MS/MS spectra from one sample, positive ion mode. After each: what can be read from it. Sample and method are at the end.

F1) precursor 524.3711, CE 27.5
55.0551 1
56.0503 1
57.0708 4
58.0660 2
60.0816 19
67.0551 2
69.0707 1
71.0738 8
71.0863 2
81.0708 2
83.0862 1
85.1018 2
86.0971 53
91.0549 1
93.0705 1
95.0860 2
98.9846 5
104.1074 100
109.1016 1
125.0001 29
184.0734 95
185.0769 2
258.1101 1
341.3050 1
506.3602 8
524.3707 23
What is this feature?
[M+H]+ of LPC 18:0, C26H54NO7P (rule-based lipid annotation). The spectrum gives chain length, not branching or attachment site.
Peak formulas, by exact mass: 60.0816: C3H10N+ | 86.0971: C5H12N+ | 98.9846: H4O4P+ | 104.1074: C5H14NO+ | 125.0001: C2H6O4P+ | 184.0734: C5H15NO4P+ | 506.3602: C26H53NO6P+ | 524.3707: C26H55NO7P+ (precursor)

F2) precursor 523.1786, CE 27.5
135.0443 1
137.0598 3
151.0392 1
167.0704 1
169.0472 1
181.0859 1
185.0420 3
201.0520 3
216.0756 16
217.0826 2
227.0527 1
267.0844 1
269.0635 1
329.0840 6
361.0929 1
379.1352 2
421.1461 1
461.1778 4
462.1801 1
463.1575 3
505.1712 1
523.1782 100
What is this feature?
Ion C23H32NaO12+, likely [M+Na]+ of C23H32O12; structure open. Likely class: Saccharolipids.
Chance of each structure for C23H32O12 [M+Na]+: CC=Cc1cc(OC)c(OC2OC(COC(=O)CC(C)(O)CC(=O)O)C(O)C(O)C2O)c(OC)c1 (in silico): 0.17 | not listed: 0.83
Peak formulas, by exact mass: 135.0443: C8H7O2+ | 137.0598: C8H9O2+ | 167.0704: C9H11O3+ | 169.0472: C6H10NaO4+ | 185.0420: C6H10NaO5+ | 201.0520: C10H10NaO3+ | 216.0756: C11H13NaO3+• | 227.0527: C8H12NaO6+ | 267.0844: C11H16NaO6+ | 329.0840: C12H18NaO9+ | 421.1461: C19H26NaO9+ | 461.1778: C22H30NaO9+ | 463.1575: C21H28NaO10+ | 523.1782: C23H32NaO12+ (precursor)

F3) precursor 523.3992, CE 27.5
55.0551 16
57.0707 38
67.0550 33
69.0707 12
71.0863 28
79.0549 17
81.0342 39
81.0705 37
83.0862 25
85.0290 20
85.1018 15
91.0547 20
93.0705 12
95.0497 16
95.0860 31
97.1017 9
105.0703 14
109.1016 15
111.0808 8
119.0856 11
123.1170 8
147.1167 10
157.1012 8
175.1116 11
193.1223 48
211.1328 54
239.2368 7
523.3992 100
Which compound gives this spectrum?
Best ion formula, uncertain: C31H55O6+.
Peak formulas, by exact mass: 55.0551: C4H7+ | 57.0707: C4H9+ | 67.0550: C5H7+ | 69.0707: C5H9+ | 71.0863: C5H11+ | 79.0549: C6H7+ | 81.0342: C5H5O+ | 81.0705: C6H9+ | 83.0862: C6H11+ | 85.0290: C4H5O2+ | 85.1018: C6H13+ | 91.0547: C7H7+ | 93.0705: C7H9+ | 95.0497: C6H7O+ | 95.0860: C7H11+ | 97.1017: C7H13+ | 105.0703: C8H9+ | 109.1016: C8H13+ | 111.0808: C7H11O+ | 119.0856: C9H11+ | 123.1170: C9H15+ | 147.1167: C11H15+ | 157.1012: C12H13+ | 175.1116: C12H15O+ | 193.1223: C12H17O2+ | 211.1328: C12H19O3+ | 239.2368: C16H31O+ | 523.3992: C31H55O6+ (precursor)

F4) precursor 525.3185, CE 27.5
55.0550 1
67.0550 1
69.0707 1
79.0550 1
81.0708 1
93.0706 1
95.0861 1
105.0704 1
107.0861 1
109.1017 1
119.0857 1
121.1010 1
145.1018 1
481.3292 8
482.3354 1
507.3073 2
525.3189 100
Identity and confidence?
Ion C30H46NaO6+, likely [M+Na]+ of C30H46O6; structure open.
Chance of each structure for C30H46O6 [M+Na]+: CC1CCC2(C(=O)O)CCC3(C)C(=CC(=O)C4C5(C)CC(O)C(O)C(C)(C)C5CCC43C)C2C1(C)O: 0.10 | CC1CCC2(C(=O)O)CCC3(C)C(=CC(=O)C4C5(C)CC(O)C(O)C(C)(CO)C5CCC43C)C2C1C: 0.04 | CC1CCC2(C(=O)O)CCC3(C)C(=CCC4C5(C)CCC(O)C(C)(CO)C5C(=O)CC43C)C2C1(C)O: 0.03 | not listed: 0.83
Peak formulas, by exact mass: 55.0550: C4H7+ | 67.0550: C5H7+ | 69.0707: C5H9+ | 79.0550: C6H7+ | 81.0708: C6H9+ | 93.0706: C7H9+ | 95.0861: C7H11+ | 105.0704: C8H9+ | 107.0861: C8H11+ | 109.1017: C8H13+ | 119.0857: C9H11+ | 121.1010: C9H13+ | 145.1018: C11H13+ | 481.3292: C29H46NaO4+ | 507.3073: C30H44NaO5+ | 525.3189: C30H46NaO6+ (precursor)

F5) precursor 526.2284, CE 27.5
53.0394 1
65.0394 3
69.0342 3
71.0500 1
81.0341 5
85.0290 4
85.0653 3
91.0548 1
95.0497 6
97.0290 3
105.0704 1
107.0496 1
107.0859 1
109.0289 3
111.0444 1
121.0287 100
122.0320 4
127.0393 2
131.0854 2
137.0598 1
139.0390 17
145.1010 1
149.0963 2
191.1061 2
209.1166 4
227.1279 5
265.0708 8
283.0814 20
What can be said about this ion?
Ion C25H36NO11+, likely [M+NH4]+ of C25H32O11; structure open. Likely class: Fatty Acyls.
Chance of each structure for C25H32O11 [M+NH4]+: O=C(O)CC1CCC(=O)C1CC=CCCOC1OC(COC(=O)c2ccc(O)cc2)C(O)C(O)C1O (in silico): 0.19 | not listed: 0.81
Peak formulas, by exact mass: 81.0341: C5H5O+ | 85.0290: C4H5O2+ | 95.0497: C6H7O+ | 121.0287: C7H5O2+ | 139.0390: C7H7O3+ | 227.1279: C12H19O4+ | 265.0708: C13H13O6+ | 283.0814: C13H15O7+

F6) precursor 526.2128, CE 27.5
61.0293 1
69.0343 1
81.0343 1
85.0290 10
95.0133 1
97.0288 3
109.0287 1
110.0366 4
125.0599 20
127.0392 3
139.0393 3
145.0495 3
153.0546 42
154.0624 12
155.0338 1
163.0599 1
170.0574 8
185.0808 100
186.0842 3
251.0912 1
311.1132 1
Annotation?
Ion C21H36NO14+, likely [M+NH4]+ of C21H32O14; structure open.
Peak formulas, by exact mass: 85.0290: C4H5O2+ | 125.0599: C7H9O2+ | 153.0546: C8H9O3+ | 154.0624: C8H10O3+• | 185.0808: C9H13O4+

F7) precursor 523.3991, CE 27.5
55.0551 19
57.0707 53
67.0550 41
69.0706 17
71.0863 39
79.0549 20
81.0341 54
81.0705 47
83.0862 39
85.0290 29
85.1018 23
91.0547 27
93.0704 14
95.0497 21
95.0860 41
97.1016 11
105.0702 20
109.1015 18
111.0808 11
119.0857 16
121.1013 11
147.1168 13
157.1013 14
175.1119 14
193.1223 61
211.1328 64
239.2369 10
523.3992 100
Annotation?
Best ion formula, uncertain: C31H55O6+.
Peak formulas, by exact mass: 55.0551: C4H7+ | 57.0707: C4H9+ | 67.0550: C5H7+ | 69.0706: C5H9+ | 71.0863: C5H11+ | 79.0549: C6H7+ | 81.0341: C5H5O+ | 81.0705: C6H9+ | 83.0862: C6H11+ | 85.0290: C4H5O2+ | 85.1018: C6H13+ | 91.0547: C7H7+ | 93.0704: C7H9+ | 95.0497: C6H7O+ | 95.0860: C7H11+ | 97.1016: C7H13+ | 105.0702: C8H9+ | 109.1015: C8H13+ | 111.0808: C7H11O+ | 119.0857: C9H11+ | 121.1013: C9H13+ | 147.1168: C11H15+ | 157.1013: C12H13+ | 175.1119: C12H15O+ | 193.1223: C12H17O2+ | 211.1328: C12H19O3+ | 239.2369: C16H31O+ | 523.3992: C31H55O6+ (precursor)

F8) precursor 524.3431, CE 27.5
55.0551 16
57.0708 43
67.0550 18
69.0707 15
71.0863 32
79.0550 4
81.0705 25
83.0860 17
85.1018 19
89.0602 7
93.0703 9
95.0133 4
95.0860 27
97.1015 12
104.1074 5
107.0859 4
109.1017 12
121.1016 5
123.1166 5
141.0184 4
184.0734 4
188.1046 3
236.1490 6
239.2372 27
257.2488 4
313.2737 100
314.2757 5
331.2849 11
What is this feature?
Ion C25H50NO10+, likely [M+NH4]+ of C25H46O10; structure open. Likely class: Fatty Acyls.
Chance of each structure for C25H46O10 [M+NH4]+: CCCCCCCCCCCCCCCC(=O)OCC(O)COC1OC(C(=O)O)C(O)C(O)C1O (in silico): 0.16 | CCCCCCCCCCCCCCCC(=O)OCC(CO)OC1OC(C(=O)O)C(O)C(O)C1O (in silico): 0.05 | not listed: 0.79
Peak formulas, by exact mass: 55.0551: C4H7+ | 57.0708: C4H9+ | 67.0550: C5H7+ | 69.0707: C5H9+ | 71.0863: C5H11+ | 81.0705: C6H9+ | 83.0860: C6H11+ | 85.1018: C6H13+ | 89.0602: C4H9O2+ | 93.0703: C7H9+ | 95.0133: C5H3O2+ | 95.0860: C7H11+ | 97.1015: C7H13+ | 109.1017: C8H13+ | 121.1016: C9H13+ | 123.1166: C9H15+ | 236.1490: C10H22NO5+ | 239.2372: C16H31O+ | 257.2488: C16H33O2+ | 313.2737: C19H37O3+ | 331.2849: C19H39O4+

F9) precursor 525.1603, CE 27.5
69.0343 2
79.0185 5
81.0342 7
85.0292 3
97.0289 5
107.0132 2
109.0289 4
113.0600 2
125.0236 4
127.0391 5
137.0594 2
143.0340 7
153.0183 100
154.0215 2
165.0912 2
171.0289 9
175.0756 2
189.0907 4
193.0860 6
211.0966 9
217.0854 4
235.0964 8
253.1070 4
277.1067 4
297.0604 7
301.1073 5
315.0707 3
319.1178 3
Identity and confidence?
The ion is C24H29O13+. Likely class: Organooxygen compounds.
Peak formulas, by exact mass: 79.0185: C5H3O+ | 81.0342: C5H5O+ | 97.0289: C5H5O2+ | 109.0289: C6H5O2+ | 127.0391: C6H7O3+ | 143.0340: C6H7O4+ | 153.0183: C7H5O4+ | 171.0289: C7H7O5+ | 189.0907: C12H13O2+ | 193.0860: C11H13O3+ | 211.0966: C11H15O4+ | 235.0964: C13H15O4+ | 253.1070: C13H17O5+ | 277.1067: C15H17O5+ | 297.0604: C13H13O8+ | 301.1073: C17H17O5+

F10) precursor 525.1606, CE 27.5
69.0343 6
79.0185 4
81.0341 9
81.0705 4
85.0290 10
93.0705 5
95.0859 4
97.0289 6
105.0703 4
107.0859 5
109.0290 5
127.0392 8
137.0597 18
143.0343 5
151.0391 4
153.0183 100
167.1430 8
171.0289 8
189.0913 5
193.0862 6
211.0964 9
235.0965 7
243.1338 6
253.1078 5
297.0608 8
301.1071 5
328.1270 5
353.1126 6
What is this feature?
Ion C24H29O13+, likely [M+H]+ of C24H28O13; structure open. Likely class: Organooxygen compounds.
Peak formulas, by exact mass: 69.0343: C4H5O+ | 79.0185: C5H3O+ | 81.0341: C5H5O+ | 81.0705: C6H9+ | 85.0290: C4H5O2+ | 93.0705: C7H9+ | 95.0859: C7H11+ | 97.0289: C5H5O2+ | 107.0859: C8H11+ | 109.0290: C6H5O2+ | 127.0392: C6H7O3+ | 137.0597: C8H9O2+ | 143.0343: C6H7O4+ | 153.0183: C7H5O4+ | 167.1430: C11H19O+ | 171.0289: C7H7O5+ | 189.0913: C12H13O2+ | 193.0862: C11H13O3+ | 211.0964: C11H15O4+ | 235.0965: C13H15O4+ | 253.1078: C13H17O5+ | 297.0608: C13H13O8+ | 301.1071: C17H17O5+

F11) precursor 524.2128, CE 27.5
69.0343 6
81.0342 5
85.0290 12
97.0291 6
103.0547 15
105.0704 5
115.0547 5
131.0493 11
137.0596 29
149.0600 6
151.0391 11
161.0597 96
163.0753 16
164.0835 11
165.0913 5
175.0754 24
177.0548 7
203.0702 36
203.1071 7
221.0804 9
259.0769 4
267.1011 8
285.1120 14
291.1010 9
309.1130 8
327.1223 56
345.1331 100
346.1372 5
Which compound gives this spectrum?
Ion C25H34NO11+, likely [M+NH4]+ of C25H30O11; structure open.
Peak formulas, by exact mass: 69.0343: C4H5O+ | 81.0342: C5H5O+ | 85.0290: C4H5O2+ | 97.0291: C5H5O2+ | 103.0547: C8H7+ | 105.0704: C8H9+ | 115.0547: C9H7+ | 131.0493: C9H7O+ | 137.0596: C8H9O2+ | 149.0600: C9H9O2+ | 151.0391: C8H7O3+ | 161.0597: C10H9O2+ | 163.0753: C10H11O2+ | 164.0835: C10H12O2+• | 165.0913: C10H13O2+ | 175.0754: C11H11O2+ | 177.0548: C10H9O3+ | 203.0702: C12H11O3+ | 203.1071: C13H15O2+ | 221.0804: C12H13O4+ | 267.1011: C17H15O3+ | 285.1120: C17H17O4+ | 327.1223: C19H19O5+ | 345.1331: C19H21O6+

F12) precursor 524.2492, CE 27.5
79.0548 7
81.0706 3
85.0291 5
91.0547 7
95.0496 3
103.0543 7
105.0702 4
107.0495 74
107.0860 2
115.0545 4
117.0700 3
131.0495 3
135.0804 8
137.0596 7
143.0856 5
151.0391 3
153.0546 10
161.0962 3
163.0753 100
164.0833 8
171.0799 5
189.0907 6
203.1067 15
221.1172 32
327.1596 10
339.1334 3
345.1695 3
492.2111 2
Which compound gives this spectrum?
Ion C26H38NO10+, likely [M+NH4]+ of C26H34O10; structure open.
Peak formulas, by exact mass: 79.0548: C6H7+ | 85.0291: C4H5O2+ | 91.0547: C7H7+ | 103.0543: C8H7+ | 107.0495: C7H7O+ | 115.0545: C9H7+ | 135.0804: C9H11O+ | 137.0596: C8H9O2+ | 143.0856: C11H11+ | 153.0546: C8H9O3+ | 163.0753: C10H11O2+ | 171.0799: C12H11O+ | 189.0907: C12H13O2+ | 203.1067: C13H15O2+ | 221.1172: C13H17O3+ | 327.1596: C20H23O4+

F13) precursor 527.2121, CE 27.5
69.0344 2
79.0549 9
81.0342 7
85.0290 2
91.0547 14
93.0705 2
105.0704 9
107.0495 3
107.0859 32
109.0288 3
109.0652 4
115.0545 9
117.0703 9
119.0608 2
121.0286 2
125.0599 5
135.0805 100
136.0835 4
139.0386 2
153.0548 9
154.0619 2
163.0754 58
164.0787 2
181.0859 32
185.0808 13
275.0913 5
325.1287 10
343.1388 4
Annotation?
Ion C25H35O12+, likely [M+H]+ of C25H34O12; structure open.
Peak formulas, by exact mass: 79.0549: C6H7+ | 81.0342: C5H5O+ | 91.0547: C7H7+ | 105.0704: C8H9+ | 107.0859: C8H11+ | 115.0545: C9H7+ | 117.0703: C9H9+ | 125.0599: C7H9O2+ | 135.0805: C9H11O+ | 153.0548: C8H9O3+ | 163.0754: C10H11O2+ | 181.0859: C10H13O3+ | 185.0808: C9H13O4+ | 275.0913: C15H15O5+ | 325.1287: C16H21O7+

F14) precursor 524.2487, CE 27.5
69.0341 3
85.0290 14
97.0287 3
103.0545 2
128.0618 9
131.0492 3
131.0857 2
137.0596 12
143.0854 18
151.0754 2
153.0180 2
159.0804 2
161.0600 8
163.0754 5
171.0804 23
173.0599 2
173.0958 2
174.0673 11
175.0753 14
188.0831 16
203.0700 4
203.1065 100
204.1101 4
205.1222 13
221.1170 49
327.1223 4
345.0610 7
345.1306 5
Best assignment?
Ion C26H38NO10+, likely [M+NH4]+ of C26H34O10; structure open. Likely class: Lignan glycosides.
Peak formulas, by exact mass: 85.0290: C4H5O2+ | 137.0596: C8H9O2+ | 143.0854: C11H11+ | 161.0600: C10H9O2+ | 163.0754: C10H11O2+ | 171.0804: C12H11O+ | 174.0673: C11H10O2+• | 175.0753: C11H11O2+ | 188.0831: C12H12O2+• | 203.1065: C13H15O2+ | 205.1222: C13H17O2+ | 221.1170: C13H17O3+

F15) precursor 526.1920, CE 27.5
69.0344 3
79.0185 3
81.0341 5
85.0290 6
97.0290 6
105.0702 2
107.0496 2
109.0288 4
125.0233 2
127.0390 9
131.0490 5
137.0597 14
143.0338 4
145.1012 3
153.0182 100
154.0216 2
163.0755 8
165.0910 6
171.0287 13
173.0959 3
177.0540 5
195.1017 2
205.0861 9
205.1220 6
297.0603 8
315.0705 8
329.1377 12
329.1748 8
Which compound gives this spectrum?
Ion C24H32NO12+, likely [M+NH4]+ of C24H28O12; structure open.
Peak formulas, by exact mass: 81.0341: C5H5O+ | 85.0290: C4H5O2+ | 97.0290: C5H5O2+ | 109.0288: C6H5O2+ | 127.0390: C6H7O3+ | 131.0490: C9H7O+ | 137.0597: C8H9O2+ | 143.0338: C6H7O4+ | 153.0182: C7H5O4+ | 163.0755: C10H11O2+ | 165.0910: C10H13O2+ | 171.0287: C7H7O5+ | 177.0540: C10H9O3+ | 205.0861: C12H13O3+ | 205.1220: C13H17O2+ | 297.0603: C13H13O8+ | 315.0705: C13H15O9+ | 329.1377: C19H21O5+ | 329.1748: C20H25O4+

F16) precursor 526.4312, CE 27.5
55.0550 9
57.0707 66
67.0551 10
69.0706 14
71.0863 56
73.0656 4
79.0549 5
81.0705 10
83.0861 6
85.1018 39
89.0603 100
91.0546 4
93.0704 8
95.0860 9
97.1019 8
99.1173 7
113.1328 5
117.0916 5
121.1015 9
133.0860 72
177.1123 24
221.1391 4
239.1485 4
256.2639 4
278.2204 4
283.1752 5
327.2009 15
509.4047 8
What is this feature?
Ion C27H60NO8+, likely [M+NH4]+ of C27H56O8; structure open. Likely class: Organooxygen compounds.
Chance of each structure for C27H56O8 [M+NH4]+: CCCCCCCCCCCCCOCCOCCOCCOCCOCCOCCOCCO: 0.30 | CC(C)CCCCCCCCCCOCCOCCOCCOCCOCCOCCOCCO: 0.06 | not listed: 0.64
Peak formulas, by exact mass: 55.0550: C4H7+ | 57.0707: C4H9+ | 67.0551: C5H7+ | 69.0706: C5H9+ | 71.0863: C5H11+ | 73.0656: C4H9O+ | 79.0549: C6H7+ | 81.0705: C6H9+ | 83.0861: C6H11+ | 85.1018: C6H13+ | 91.0546: C7H7+ | 93.0704: C7H9+ | 95.0860: C7H11+ | 97.1019: C7H13+ | 99.1173: C7H15+ | 113.1328: C8H17+ | 117.0916: C6H13O2+ | 121.1015: C9H13+ | 239.1485: C10H23O6+ | 256.2639: C16H34NO+ | 283.1752: C12H27O7+ | 327.2009: C14H31O8+ | 509.4047: C27H57O8+

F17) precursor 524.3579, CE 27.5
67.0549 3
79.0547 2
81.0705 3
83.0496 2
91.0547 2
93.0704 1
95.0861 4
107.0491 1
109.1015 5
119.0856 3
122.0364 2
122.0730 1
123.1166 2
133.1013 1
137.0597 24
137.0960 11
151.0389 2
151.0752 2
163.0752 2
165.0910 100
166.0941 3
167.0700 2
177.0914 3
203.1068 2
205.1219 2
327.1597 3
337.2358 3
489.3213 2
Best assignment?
Ion C29H50NO7+, likely [M+NH4]+ of C29H46O7; structure open. Likely class: Prenol lipids.
Peak formulas, by exact mass: 109.1015: C8H13+ | 137.0597: C8H9O2+ | 137.0960: C9H13O+ | 165.0910: C10H13O2+

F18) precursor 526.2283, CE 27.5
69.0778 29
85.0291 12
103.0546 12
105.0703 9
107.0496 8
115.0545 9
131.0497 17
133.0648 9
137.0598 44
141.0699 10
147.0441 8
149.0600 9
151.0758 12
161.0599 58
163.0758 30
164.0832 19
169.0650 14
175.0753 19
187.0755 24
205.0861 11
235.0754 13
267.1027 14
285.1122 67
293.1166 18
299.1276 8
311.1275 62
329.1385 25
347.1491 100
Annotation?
Ion C25H36NO11+, likely [M+NH4]+ of C25H32O11; structure open.
Chance of each structure for C25H32O11 [M+NH4]+: Clemastanin A, COc1cc(C2Oc3c(OC4OC(CO)C(O)C(O)C4O)cc(CCCO)cc3C2CO)ccc1O: 0.07 | COc1cc(C2Oc3cc(CCCO)c(OC4OC(CO)C(O)C(O)C4O)cc3C2CO)ccc1O: 0.06 | not listed: 0.87
Peak formulas, by exact mass: 85.0291: C4H5O2+ | 103.0546: C8H7+ | 105.0703: C8H9+ | 107.0496: C7H7O+ | 115.0545: C9H7+ | 131.0497: C9H7O+ | 133.0648: C9H9O+ | 137.0598: C8H9O2+ | 141.0699: C11H9+ | 147.0441: C9H7O2+ | 149.0600: C9H9O2+ | 151.0758: C9H11O2+ | 161.0599: C10H9O2+ | 163.0758: C10H11O2+ | 164.0832: C10H12O2+• | 169.0650: C12H9O+ | 175.0753: C11H11O2+ | 187.0755: C12H11O2+ | 205.0861: C12H13O3+ | 235.0754: C16H11O2+ | 267.1027: C17H15O3+ | 285.1122: C17H17O4+ | 299.1276: C18H19O4+ | 329.1385: C19H21O5+ | 347.1491: C19H23O6+

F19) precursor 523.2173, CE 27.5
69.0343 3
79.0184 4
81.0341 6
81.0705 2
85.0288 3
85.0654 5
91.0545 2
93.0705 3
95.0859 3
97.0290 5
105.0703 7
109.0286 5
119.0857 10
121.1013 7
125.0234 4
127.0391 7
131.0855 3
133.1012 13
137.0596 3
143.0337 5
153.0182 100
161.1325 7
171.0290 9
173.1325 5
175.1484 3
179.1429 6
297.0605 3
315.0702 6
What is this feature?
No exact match. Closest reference: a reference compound, CC1=CC(=O)CC(C)(C)C1CCC(C)OC1OC(COC(=O)c2cc(O)c(O)c(O)c2)C(O)C(O)C1O ([M+H]+ 525.2330), shifted by -2.0157 (-H2). Formula C26H34O11, [M+H]+. Treat the relationship as a lead only. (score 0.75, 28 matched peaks).
Peak formulas, by exact mass: 69.0343: C4H5O+ | 79.0184: C5H3O+ | 81.0341: C5H5O+ | 81.0705: C6H9+ | 85.0288: C4H5O2+ | 85.0654: C5H9O+ | 91.0545: C7H7+ | 93.0705: C7H9+ | 95.0859: C7H11+ | 97.0290: C5H5O2+ | 105.0703: C8H9+ | 109.0286: C6H5O2+ | 119.0857: C9H11+ | 121.1013: C9H13+ | 125.0234: C6H5O3+ | 127.0391: C6H7O3+ | 131.0855: C10H11+ | 133.1012: C10H13+ | 143.0337: C6H7O4+ | 153.0182: C7H5O4+ | 171.0290: C7H7O5+ | 173.1325: C13H17+ | 175.1484: C13H19+

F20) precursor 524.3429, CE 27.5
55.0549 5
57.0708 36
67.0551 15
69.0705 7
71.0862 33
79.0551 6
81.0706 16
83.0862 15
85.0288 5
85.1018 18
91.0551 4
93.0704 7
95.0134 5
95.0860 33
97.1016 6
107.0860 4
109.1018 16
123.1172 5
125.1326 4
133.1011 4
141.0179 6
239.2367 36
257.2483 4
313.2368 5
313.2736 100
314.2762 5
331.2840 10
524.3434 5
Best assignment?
Ion C25H50NO10+, likely [M+NH4]+ of C25H46O10; structure open. Likely class: Fatty Acyls.
Chance of each structure for C25H46O10 [M+NH4]+: CCCCCCCCCCCCCCCC(=O)OCC(O)COC1OC(C(=O)O)C(O)C(O)C1O (in silico): 0.16 | CCCCCCCCCCCCCCCC(=O)OCC(CO)OC1OC(C(=O)O)C(O)C(O)C1O (in silico): 0.05 | not listed: 0.79
Peak formulas, by exact mass: 55.0549: C4H7+ | 57.0708: C4H9+ | 67.0551: C5H7+ | 69.0705: C5H9+ | 71.0862: C5H11+ | 79.0551: C6H7+ | 81.0706: C6H9+ | 83.0862: C6H11+ | 85.0288: C4H5O2+ | 85.1018: C6H13+ | 93.0704: C7H9+ | 95.0134: C5H3O2+ | 95.0860: C7H11+ | 97.1016: C7H13+ | 107.0860: C8H11+ | 109.1018: C8H13+ | 123.1172: C9H15+ | 125.1326: C9H17+ | 141.0179: C6H5O4+ | 239.2367: C16H31O+ | 313.2368: C18H33O4+ | 313.2736: C19H37O3+ | 331.2840: C19H39O4+ | 524.3434: C25H50NO10+ (precursor)

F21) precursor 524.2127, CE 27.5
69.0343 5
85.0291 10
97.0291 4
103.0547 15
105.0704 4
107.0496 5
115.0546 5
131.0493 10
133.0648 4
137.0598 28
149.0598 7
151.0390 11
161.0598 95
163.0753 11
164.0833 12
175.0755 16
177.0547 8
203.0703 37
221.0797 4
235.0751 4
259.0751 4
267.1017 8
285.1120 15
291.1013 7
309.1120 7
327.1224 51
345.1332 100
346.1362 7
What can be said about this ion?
Ion C25H34NO11+, likely [M+NH4]+ of C25H30O11; structure open.
Peak formulas, by exact mass: 69.0343: C4H5O+ | 85.0291: C4H5O2+ | 97.0291: C5H5O2+ | 103.0547: C8H7+ | 105.0704: C8H9+ | 107.0496: C7H7O+ | 115.0546: C9H7+ | 131.0493: C9H7O+ | 133.0648: C9H9O+ | 137.0598: C8H9O2+ | 149.0598: C9H9O2+ | 151.0390: C8H7O3+ | 161.0598: C10H9O2+ | 163.0753: C10H11O2+ | 164.0833: C10H12O2+• | 175.0755: C11H11O2+ | 177.0547: C10H9O3+ | 203.0703: C12H11O3+ | 235.0751: C16H11O2+ | 259.0751: C18H11O2+ | 267.1017: C17H15O3+ | 285.1120: C17H17O4+ | 327.1224: C19H19O5+ | 345.1332: C19H21O6+

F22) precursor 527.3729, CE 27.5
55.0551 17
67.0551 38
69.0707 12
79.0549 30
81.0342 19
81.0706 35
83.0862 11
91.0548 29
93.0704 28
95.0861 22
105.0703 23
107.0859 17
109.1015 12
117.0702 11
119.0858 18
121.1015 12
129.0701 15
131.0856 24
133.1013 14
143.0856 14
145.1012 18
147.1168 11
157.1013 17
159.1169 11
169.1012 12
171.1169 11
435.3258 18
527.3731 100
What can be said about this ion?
The ion is C33H51O5+.
Peak formulas, by exact mass: 55.0551: C4H7+ | 67.0551: C5H7+ | 69.0707: C5H9+ | 79.0549: C6H7+ | 81.0342: C5H5O+ | 81.0706: C6H9+ | 83.0862: C6H11+ | 91.0548: C7H7+ | 93.0704: C7H9+ | 95.0861: C7H11+ | 105.0703: C8H9+ | 107.0859: C8H11+ | 109.1015: C8H13+ | 117.0702: C9H9+ | 119.0858: C9H11+ | 121.1015: C9H13+ | 129.0701: C10H9+ | 131.0856: C10H11+ | 133.1013: C10H13+ | 143.0856: C11H11+ | 145.1012: C11H13+ | 147.1168: C11H15+ | 157.1013: C12H13+ | 159.1169: C12H15+ | 169.1012: C13H13+ | 171.1169: C13H15+ | 435.3258: C30H43O2+ | 527.3731: C33H51O5+ (precursor)

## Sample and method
Species named by the depositors: Callistemon rigidus
Acquired on: Q Exactive
Data set: Reference metabolome of Callistemon rigidus, several tissues, redundant spectra removed
